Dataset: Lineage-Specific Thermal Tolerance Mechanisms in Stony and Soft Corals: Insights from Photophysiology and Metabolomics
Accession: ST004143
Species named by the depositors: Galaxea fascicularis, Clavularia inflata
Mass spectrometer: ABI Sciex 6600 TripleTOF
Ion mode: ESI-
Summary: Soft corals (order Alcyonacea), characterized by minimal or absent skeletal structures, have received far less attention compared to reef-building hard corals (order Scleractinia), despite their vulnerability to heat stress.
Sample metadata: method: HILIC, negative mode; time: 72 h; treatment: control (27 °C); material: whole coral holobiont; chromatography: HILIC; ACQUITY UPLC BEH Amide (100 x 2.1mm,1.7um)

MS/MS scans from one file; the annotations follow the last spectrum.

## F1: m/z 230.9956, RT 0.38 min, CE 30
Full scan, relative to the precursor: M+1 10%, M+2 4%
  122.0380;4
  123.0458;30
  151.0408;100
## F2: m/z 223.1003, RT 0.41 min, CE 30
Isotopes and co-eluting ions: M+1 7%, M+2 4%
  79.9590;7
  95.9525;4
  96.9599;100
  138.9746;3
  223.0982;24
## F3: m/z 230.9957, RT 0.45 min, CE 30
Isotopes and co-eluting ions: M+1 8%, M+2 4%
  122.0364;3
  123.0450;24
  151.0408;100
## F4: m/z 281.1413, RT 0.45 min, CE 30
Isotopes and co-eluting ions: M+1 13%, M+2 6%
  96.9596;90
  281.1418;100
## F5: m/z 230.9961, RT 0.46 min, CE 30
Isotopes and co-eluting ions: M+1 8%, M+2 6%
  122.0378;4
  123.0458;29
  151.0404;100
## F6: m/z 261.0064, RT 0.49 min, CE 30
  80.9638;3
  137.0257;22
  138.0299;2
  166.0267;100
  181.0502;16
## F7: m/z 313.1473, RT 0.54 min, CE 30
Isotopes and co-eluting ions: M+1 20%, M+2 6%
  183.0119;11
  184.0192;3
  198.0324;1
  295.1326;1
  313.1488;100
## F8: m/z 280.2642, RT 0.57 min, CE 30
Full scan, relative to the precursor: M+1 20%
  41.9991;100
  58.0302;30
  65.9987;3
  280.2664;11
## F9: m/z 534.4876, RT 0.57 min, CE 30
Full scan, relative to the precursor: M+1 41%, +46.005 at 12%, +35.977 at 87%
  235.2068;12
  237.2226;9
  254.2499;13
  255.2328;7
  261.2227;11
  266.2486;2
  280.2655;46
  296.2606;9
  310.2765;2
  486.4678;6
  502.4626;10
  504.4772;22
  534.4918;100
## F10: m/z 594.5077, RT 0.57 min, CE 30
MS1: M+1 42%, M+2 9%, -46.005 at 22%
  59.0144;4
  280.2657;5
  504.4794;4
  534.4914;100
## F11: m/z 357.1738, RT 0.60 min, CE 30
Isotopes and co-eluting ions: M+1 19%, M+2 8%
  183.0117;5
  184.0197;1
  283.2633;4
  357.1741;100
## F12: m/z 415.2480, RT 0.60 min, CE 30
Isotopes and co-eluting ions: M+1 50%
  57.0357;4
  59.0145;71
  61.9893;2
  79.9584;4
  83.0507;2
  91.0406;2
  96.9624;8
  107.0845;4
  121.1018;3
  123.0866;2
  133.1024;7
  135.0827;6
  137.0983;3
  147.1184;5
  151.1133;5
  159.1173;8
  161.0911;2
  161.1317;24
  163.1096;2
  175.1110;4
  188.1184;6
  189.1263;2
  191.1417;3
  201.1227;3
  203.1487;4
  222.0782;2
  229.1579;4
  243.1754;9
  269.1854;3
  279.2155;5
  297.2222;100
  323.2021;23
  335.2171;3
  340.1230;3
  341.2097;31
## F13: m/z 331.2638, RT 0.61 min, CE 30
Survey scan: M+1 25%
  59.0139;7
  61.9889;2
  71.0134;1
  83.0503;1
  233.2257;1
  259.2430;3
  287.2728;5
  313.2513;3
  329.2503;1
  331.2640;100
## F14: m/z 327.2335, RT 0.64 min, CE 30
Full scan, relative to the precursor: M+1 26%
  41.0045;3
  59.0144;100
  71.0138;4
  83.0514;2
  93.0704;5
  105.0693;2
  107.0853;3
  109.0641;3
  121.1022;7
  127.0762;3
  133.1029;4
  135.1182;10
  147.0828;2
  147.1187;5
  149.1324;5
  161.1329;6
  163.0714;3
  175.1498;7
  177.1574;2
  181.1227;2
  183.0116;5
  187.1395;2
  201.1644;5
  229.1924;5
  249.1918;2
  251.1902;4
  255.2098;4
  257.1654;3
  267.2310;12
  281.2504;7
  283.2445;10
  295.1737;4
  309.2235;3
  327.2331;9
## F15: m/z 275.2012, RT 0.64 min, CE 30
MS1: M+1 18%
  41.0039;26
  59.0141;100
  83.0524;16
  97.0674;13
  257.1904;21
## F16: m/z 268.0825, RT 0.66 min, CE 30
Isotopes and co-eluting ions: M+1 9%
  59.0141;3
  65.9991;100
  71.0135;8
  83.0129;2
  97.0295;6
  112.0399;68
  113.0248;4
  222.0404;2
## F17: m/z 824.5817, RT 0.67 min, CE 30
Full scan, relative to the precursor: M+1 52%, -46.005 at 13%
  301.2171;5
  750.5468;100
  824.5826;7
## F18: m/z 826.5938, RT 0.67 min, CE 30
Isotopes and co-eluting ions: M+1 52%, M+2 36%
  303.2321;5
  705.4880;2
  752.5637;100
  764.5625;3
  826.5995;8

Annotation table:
F1 (230.9956): Ion C8H7O6S-, likely [M-H]- of C8H8O6S; structure open. Likely class: Organic sulfuric acids and derivatives.
Peak assignments: 123.0458: C7H7O2-; 151.0408: C8H7O3- (SO3 lost)
F2 (223.1003): Composition C9H19O4S-; not identified further. Likely class: Organic sulfuric acids and derivatives. Estimated probability 0.99.
Peak assignments: 96.9599: HO4S-
F3 (230.9957): Ion C8H7O6S-, likely [M-H]- of C8H8O6S; structure open.
Peak assignments: 123.0450: C7H7O2-; 151.0408: C8H7O3- (SO3 lost)
F4 (281.1413): Ion C12H25O5S-, likely [M-H]- of C12H26O5S; structure open. Likely class: Organic sulfuric acids and derivatives. Estimated probability 0.99.
Possible structures for C12H26O5S [M-H]- (probability): 12-hydroxydodecyl hydrogen sulfate, O=S(=O)(O)OCCCCCCCCCCCCO 0.12; 2-hydroxydodecyl hydrogen sulfate, CCCCCCCCCCC(O)COS(=O)(=O)O 0.06; something else 0.82
Peak assignments: 96.9596: HO4S-; 281.1418: precursor
F5 (230.9961): Ion C8H7O6S-, likely [M-H]- of C8H8O6S; structure open. Likely class: Organic sulfuric acids and derivatives. Estimated probability 1.00.
Peak assignments: 123.0458: C7H7O2-; 151.0404: C8H7O3- (SO3 lost)
F6 (261.0064): Ion C9H9O7S-, likely [M-H]- of C9H10O7S; structure open. Estimated probability 0.97.
Peak assignments: 166.0267: C8H6O4-•; 181.0502: C9H9O4- (SO3 lost)
F7 (313.1473): Ion C16H25O4S-, likely [M-H]- of C16H26O4S; structure open. Likely class: Benzene and substituted derivatives. Estimated probability 0.98.
Peak assignments: 183.0119: C8H7O3S-; 184.0192: C8H8O3S-•; 313.1488: precursor
F8 (280.2642): Ion formula probably C18H34NO-.
Peak assignments: 41.9991: CNO-; 58.0302: C2H4NO-; 280.2664: precursor
F9 (534.4876): Composition C34H64NO3-; not identified further. Likely class: Sphingolipids. Estimated probability 1.00.
Peak assignments: 235.2068: C16H27O-; 237.2226: C16H29O-; 254.2499: C16H32NO-; 255.2328: C16H31O2-; 261.2227: C18H29O-; 266.2486: C17H32NO-; 280.2655: C18H34NO-; 296.2606: C18H34NO2-; 310.2765: C19H36NO2-; 486.4678: C33H60NO- (CH4O2 lost); 502.4626: C33H60NO2- (CH4O lost); 504.4772: C33H62NO2- (CH2O lost); 534.4918: precursor
F10 (594.5077): Composition C36H68NO5-; not identified further. Estimated probability 1.00.
Peak assignments: 280.2657: C18H34NO-; 534.4914: C34H64NO3- (C2H4O2 lost)
F11 (357.1738): Ion C18H29O5S-, likely [M+HCOO]- of C17H28O3S; structure open. Likely class: Benzene and substituted derivatives. This ion alone may not settle the call.
Peak assignments: 183.0117: C8H7O3S-; 184.0197: C8H8O3S-•; 357.1741: precursor
F12 (415.2480): Composition C25H35O5-; not identified further.
Peak assignments: 59.0145: C2H3O2-; 133.1024: C10H13-; 147.1184: C11H15-; 151.1133: C10H15O-; 159.1173: C12H15-; 243.1754: C17H23O-; 297.2222: C21H29O-; 323.2021: C22H27O2- (C3H8O3 lost)
F13 (331.2638): Composition C22H35O2-; not identified further. Likely class: Fatty Acyls.
Peak assignments: 59.0139: C2H3O2-; 71.0134: C3H3O2-; 83.0503: C5H7O-; 259.2430: C19H31- (C3H4O2 lost); 287.2728: C21H35- (CO2 lost); 331.2640: precursor
F14 (327.2335): Lipid FA 22:6 (C22H32O2, [M-H]-); chains and positions are not fixed.
Peak assignments: 59.0144: C2H3O2-; 93.0704: C7H9-; 121.1022: C9H13-; 135.1182: C10H15-; 147.1187: C11H15-; 161.1329: C12H17-; 175.1498: C13H19-; 201.1644: C15H21-; 283.2445: C21H31- (CO2 lost); 327.2331: precursor
F15 (275.2012): Composition C18H27O2-; not identified further.
Peak assignments: 41.0039: C2HO-; 59.0141: C2H3O2-; 257.1904: C18H25O- (H2O lost)
F16 (268.0825): Ion formula probably C12H14NO6-. This ion alone may not settle the call.
Peak assignments: 65.9991: C3NO-; 71.0135: C3H3O2-; 97.0295: C5H5O2-; 112.0399: C5H6NO2-
F17 (824.5817): Composition C46H83NO9P-; not identified further. Likely class: Glycerophospholipids. Estimated probability 0.99.
Peak assignments: 301.2171: C20H29O2-; 750.5468: C43H77NO7P- (C3H6O2 lost); 824.5826: precursor
F18 (826.5938): Lipid PC O-36:4 (C44H82NO7P, [M+CH3COO]-); chains and positions are not fixed.
Peak assignments: 303.2321: C20H31O2-; 826.5995: precursor
